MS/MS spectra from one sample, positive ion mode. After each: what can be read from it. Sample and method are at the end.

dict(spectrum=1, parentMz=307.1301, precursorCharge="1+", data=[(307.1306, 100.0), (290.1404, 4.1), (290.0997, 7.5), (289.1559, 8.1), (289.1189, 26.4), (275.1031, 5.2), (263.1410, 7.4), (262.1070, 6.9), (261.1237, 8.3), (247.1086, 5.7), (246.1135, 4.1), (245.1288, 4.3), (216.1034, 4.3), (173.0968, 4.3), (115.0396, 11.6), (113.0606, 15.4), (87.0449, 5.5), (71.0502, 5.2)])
Composition C15H19N2O5+; not identified further. RT = 3.4 min

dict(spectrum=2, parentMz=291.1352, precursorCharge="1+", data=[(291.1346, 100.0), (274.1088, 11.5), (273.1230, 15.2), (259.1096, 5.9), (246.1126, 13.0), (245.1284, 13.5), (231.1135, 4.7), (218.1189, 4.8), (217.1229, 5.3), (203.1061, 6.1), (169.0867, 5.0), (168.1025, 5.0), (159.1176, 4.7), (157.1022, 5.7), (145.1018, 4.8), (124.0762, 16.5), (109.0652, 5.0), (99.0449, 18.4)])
Assigned ions: 274.1088 C15H16NO4+, 273.1230 C15H17N2O3+, 246.1126 C14H16NO3+, 245.1284 C14H17N2O2+, 124.0762 C7H10NO+, 99.0449 C5H7O2+. Composition C15H19N2O4+; not identified further. RT = 4.4 min

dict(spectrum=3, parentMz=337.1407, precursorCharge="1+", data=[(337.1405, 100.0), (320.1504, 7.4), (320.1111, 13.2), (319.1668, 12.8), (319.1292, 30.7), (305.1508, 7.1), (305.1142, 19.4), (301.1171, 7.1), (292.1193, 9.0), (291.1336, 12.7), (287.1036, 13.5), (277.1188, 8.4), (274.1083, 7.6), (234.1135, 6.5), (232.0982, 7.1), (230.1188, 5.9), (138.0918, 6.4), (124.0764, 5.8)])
Assigned ions: 319.1292 C16H19N2O5+, 305.1142 C15H17N2O5+, 287.1036 C15H15N2O4+. Composition C16H21N2O6+; not identified further. RT = 3.7 min

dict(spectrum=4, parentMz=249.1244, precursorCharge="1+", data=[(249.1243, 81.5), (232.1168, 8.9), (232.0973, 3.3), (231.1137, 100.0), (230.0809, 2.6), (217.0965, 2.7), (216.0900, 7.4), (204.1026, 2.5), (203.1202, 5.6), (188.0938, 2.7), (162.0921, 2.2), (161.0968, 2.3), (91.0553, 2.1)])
Fragments: 231.1137 C13H15N2O2+, 203.1202 C12H15N2O+. Composition C13H17N2O3+; not identified further. RT = 3.5 min

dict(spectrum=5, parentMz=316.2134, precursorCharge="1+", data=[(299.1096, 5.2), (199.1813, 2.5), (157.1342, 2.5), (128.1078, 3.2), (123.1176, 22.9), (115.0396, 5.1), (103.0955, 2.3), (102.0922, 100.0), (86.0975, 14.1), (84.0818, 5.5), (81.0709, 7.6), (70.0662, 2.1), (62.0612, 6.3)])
Assigned ions: 123.1176 C9H15+, 102.0922 C5H12NO+, 86.0975 C5H12N+, 84.0818 C5H10N+, 81.0709 C6H9+, 62.0612 C2H8NO+. Likely formula C16H29NO5 ([M+H]+, ion C16H30NO5+). Likely class: Fatty Acyls. RT = 3.9 min.
Chance of each structure for C16H29NO5 [M+H]+: 0.10 COC(=O)CCC(=O)OCCN1C(C)(C)CC(O)CC1(C)C; 0.04 CC1(C)CC(OC(=O)CCCC(=O)O)CC(C)(C)N1CCO (in silico); 0.04 COC(=O)CCC(=O)OC1CC(C)(C)N(CCO)C(C)(C)C1 (in silico); 0.82 none of these

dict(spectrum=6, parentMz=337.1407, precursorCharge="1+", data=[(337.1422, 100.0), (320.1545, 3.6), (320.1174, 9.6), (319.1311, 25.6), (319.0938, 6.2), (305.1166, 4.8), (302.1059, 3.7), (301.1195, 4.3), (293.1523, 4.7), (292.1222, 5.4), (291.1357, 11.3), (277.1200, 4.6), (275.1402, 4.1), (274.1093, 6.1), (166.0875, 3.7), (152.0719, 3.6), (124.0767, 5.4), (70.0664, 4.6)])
Composition C16H21N2O6+; not identified further. RT = 3.2 min

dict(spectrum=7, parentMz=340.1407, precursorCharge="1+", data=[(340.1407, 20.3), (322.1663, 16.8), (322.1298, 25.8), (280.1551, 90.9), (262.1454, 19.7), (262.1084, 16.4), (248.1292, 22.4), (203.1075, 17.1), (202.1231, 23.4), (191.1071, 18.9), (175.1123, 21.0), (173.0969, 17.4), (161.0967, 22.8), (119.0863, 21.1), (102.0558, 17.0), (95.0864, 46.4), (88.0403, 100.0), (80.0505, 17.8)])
Fragment formulas: 95.0864 C7H11+, 88.0403 C3H6NO2+. Composition C16H22NO7+; not identified further. RT = 4.7 min

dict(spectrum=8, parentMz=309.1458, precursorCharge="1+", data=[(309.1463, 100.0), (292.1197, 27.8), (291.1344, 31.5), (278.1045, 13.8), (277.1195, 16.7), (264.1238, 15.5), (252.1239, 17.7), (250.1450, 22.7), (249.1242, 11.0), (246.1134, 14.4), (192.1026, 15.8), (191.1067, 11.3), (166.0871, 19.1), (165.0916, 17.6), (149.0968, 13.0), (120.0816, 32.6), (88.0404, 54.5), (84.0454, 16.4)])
Likely formula C15H20N2O5 ([M+H]+, ion C15H21N2O5+). RT = 3.9 min

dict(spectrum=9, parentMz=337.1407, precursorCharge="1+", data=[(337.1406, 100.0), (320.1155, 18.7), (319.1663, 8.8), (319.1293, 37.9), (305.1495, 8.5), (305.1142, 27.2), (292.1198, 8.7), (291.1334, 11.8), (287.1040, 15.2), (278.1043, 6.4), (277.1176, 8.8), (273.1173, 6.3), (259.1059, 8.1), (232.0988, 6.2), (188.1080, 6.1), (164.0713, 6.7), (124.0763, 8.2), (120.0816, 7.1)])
Composition C16H21N2O6+; not identified further. RT = 3.9 min

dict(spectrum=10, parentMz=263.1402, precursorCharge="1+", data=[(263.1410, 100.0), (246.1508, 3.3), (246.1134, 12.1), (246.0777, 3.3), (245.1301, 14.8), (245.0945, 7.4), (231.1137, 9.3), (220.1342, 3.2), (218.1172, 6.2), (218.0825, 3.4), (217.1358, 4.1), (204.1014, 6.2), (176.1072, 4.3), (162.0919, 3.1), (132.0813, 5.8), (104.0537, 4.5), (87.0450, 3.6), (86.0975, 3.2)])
Composition C14H19N2O3+; not identified further. RT = 3.2 min

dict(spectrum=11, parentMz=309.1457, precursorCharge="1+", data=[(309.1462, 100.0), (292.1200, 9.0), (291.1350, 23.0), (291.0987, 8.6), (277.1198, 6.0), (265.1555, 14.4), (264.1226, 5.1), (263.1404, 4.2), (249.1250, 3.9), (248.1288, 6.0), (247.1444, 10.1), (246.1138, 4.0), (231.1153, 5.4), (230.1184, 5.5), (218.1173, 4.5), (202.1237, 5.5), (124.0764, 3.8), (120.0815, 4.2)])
Peaks explained: 291.1350 C15H19N2O4+, 265.1555 C14H21N2O3+. Composition C15H21N2O5+; not identified further. RT = 3.4 min

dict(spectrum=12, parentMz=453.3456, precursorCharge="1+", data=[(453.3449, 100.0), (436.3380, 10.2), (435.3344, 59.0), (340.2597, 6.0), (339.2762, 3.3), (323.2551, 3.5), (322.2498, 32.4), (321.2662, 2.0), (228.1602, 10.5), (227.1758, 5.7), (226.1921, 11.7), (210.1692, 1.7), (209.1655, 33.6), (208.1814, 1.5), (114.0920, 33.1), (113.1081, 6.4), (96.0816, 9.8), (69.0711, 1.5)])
Composition C24H45N4O4+; not identified further. Likely class: Lactams. RT = 4.5 min

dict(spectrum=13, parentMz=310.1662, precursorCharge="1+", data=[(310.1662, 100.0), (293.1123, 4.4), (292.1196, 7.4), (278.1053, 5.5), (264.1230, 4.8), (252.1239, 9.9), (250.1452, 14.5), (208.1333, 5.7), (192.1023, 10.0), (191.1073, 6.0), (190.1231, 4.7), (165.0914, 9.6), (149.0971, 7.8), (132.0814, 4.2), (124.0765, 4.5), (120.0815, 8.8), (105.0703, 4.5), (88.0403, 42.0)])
Composition C16H24NO5+; not identified further. RT = 3.9 min

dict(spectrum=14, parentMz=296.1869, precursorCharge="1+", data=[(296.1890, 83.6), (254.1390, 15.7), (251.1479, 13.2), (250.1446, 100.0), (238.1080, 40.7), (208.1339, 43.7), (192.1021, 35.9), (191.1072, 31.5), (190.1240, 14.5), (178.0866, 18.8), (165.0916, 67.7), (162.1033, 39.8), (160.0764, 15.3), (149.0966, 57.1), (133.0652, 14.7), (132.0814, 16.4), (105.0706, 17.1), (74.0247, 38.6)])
Composition C16H26NO4+; not identified further. RT = 3.7 min

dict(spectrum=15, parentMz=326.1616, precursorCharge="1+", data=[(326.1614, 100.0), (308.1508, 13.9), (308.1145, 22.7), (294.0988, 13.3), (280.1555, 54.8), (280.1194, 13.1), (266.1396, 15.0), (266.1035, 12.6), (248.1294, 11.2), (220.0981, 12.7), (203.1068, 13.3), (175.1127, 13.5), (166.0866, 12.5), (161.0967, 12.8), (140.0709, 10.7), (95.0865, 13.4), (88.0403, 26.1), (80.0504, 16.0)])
Likely formula C16H23NO6 ([M+H]+, ion C16H24NO6+). Likely class: Carboxylic acids and derivatives. RT = 4.3 min.
Chance of each structure for C16H23NO6 [M+H]+: 0.09 COC(=O)CC1C(C(C)=CC=CC(C)C(=O)O)CNC1C(=O)O (in silico); 0.06 CC(=CC=CC(C)(C)C(=O)O)C1CNC(C(=O)O)C1CC(=O)O; 0.03 COC(=O)C(C)C=CC=C(C)C1CNC(C(=O)O)C1CC(=O)O (in silico); 0.82 none of these

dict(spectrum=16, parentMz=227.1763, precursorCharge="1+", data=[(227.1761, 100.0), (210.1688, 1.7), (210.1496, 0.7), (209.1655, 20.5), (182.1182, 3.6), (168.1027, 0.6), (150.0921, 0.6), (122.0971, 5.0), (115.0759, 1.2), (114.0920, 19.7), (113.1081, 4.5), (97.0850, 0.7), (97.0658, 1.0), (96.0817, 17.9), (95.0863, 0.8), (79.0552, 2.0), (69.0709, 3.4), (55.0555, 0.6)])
Fragment formulas: 209.1655 C12H21N2O+, 122.0971 C8H12N+, 114.0920 C6H12NO+, 96.0817 C6H10N+. Composition C12H23N2O2+; not identified further. RT = 3.3 min

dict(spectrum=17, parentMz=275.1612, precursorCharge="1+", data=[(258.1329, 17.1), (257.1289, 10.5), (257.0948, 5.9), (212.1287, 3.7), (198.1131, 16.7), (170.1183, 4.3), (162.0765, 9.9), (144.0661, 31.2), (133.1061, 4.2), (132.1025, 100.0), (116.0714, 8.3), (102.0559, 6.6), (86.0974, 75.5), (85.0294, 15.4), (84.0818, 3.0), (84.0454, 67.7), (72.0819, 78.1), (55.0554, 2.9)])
Assigned ions: 132.1025 C6H14NO2+, 86.0974 C5H12N+, 84.0454 C4H6NO+. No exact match. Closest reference: gamma-Glutamylleucine, CC(C)CC(NC(=O)CCC(N)C(=O)O)C(=O)O ([M+H]+ 261.1445), shifted by +14.0157 (+CH2). 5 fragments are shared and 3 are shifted. Ion C12H23N2O5+, neutral C12H22N2O5. The formula is firmer than the structure. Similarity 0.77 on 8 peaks. RT = 3.4 min

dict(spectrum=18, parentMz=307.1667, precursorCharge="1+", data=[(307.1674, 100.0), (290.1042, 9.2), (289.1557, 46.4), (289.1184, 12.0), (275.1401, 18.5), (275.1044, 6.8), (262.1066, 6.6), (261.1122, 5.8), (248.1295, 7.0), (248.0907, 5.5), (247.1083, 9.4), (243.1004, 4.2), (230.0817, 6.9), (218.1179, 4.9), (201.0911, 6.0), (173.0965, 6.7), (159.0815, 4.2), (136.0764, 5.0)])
Composition C16H23N2O4+; not identified further. RT = 4.3 min

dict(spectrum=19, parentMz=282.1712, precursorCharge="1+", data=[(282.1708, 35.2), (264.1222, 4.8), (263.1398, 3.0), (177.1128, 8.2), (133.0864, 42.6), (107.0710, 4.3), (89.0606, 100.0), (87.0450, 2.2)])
Composition C15H24NO4+; not identified further. RT = 3.3 min

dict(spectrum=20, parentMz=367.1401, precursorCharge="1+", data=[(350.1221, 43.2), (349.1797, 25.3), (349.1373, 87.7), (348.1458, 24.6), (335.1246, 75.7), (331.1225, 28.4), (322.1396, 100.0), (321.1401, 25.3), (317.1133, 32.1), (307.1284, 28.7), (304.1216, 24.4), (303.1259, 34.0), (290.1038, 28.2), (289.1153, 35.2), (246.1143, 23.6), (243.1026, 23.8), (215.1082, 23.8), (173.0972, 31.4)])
Composition C18H23O8+; not identified further. Possibly formed in the source. RT = 4.4 min

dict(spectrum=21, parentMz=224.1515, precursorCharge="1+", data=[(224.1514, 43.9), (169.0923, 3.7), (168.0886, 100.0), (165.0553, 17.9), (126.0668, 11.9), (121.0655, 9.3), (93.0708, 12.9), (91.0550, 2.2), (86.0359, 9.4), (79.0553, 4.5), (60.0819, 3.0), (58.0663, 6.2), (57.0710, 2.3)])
Likely formula C10H17N5O ([M+H]+, ion C10H18N5O+). Likely class: Triazines. RT = 4.9 min.
Chance of each structure for C10H17N5O [M+H]+: 0.49 CC(C)(C)Nc1nc(NC2CC2)nc(=O)[nH]1; 0.04 C=CCOc1nc(N)nc(NC(C)(C)C)n1 (in silico); 0.47 none of these

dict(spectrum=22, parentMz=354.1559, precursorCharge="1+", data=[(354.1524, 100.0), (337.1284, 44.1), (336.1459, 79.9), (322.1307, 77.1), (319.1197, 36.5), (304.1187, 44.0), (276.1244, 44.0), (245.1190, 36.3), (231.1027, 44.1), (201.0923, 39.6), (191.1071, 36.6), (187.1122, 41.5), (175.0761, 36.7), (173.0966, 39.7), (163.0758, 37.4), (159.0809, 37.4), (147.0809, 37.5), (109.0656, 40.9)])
Assigned ions: 337.1284 C17H21O7+, 336.1459 C17H22NO6+, 322.1307 C16H20NO6+. Composition C17H24NO7+; not identified further. RT = 5.1 min

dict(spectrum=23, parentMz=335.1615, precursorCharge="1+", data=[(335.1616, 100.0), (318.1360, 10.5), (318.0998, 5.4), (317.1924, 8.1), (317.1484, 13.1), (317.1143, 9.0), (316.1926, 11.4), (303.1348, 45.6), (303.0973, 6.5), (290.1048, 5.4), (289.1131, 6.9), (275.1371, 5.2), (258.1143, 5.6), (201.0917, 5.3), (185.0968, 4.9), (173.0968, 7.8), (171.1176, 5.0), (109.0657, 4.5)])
Composition C17H23N2O5+; not identified further. RT = 4.2 min

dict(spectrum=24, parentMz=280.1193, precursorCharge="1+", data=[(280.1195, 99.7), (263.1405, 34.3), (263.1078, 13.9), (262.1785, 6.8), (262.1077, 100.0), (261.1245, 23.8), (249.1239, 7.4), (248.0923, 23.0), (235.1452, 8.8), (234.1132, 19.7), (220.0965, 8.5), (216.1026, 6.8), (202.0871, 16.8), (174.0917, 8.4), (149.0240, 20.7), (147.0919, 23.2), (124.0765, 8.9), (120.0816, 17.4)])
Likely formula C14H17NO5 ([M+H]+, ion C14H18NO5+). RT = 3.4 min

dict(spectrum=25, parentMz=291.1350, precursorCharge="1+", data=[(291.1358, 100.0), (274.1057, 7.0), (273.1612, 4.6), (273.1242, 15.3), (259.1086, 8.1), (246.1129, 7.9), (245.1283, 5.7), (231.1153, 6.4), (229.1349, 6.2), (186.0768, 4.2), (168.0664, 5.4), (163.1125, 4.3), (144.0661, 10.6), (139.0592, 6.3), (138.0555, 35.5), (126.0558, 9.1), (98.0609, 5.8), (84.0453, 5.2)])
Peaks explained: 273.1242 C15H17N2O3+, 144.0661 C6H10NO3+, 138.0555 C7H8NO2+, 126.0558 C6H8NO2+. Composition C15H19N2O4+; not identified further. RT = 3.5 min

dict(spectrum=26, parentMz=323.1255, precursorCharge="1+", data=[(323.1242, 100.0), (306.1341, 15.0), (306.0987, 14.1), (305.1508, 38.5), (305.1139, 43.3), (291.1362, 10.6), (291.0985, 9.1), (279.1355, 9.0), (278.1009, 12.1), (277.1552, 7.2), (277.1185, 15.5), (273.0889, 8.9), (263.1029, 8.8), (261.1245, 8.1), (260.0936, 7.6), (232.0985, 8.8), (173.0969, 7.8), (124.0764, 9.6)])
Composition C15H19N2O6+; not identified further. RT = 3.5 min

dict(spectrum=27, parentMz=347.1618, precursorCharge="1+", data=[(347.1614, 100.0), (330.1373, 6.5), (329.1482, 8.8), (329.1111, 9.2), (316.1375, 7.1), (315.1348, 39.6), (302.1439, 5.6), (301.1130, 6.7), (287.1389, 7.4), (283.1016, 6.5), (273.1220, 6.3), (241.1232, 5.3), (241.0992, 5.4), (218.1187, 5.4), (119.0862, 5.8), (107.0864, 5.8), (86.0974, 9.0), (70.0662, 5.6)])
Best ion formula, uncertain: C18H23N2O5+. RT = 4.1 min

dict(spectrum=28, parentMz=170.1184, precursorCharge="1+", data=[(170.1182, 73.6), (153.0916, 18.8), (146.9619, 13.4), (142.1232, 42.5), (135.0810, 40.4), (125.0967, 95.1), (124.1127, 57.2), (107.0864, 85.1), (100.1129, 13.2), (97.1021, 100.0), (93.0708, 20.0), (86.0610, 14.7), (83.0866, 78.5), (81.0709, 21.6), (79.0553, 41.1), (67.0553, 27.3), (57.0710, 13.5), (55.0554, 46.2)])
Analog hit: Azelaic acid | O=C(O)CCCCCCCC(=O)O | [M+H-H2O]+ | delta -0.9840 | +HN -O. (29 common, 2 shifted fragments) That gives C9H16NO2+. The formula is firmer than the structure. RT = 4.3 min

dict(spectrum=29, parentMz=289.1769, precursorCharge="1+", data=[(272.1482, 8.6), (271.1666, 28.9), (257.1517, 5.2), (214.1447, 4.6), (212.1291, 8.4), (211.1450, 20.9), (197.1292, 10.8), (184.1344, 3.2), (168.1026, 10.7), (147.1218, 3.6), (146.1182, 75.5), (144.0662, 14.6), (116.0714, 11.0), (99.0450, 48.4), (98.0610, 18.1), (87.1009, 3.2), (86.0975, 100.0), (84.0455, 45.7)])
Likely formula C13H24N2O5 ([M+H]+, ion C13H25N2O5+). Likely class: Carboxylic acids and derivatives. RT = 4.3 min

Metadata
Listed for the study as a whole: Synechococcus, environmental samples
Instrument: Q Exactive
Sample: method: Pos mode, MS2
Title: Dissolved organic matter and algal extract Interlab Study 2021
Keywords: Marine water, Phytoplankton
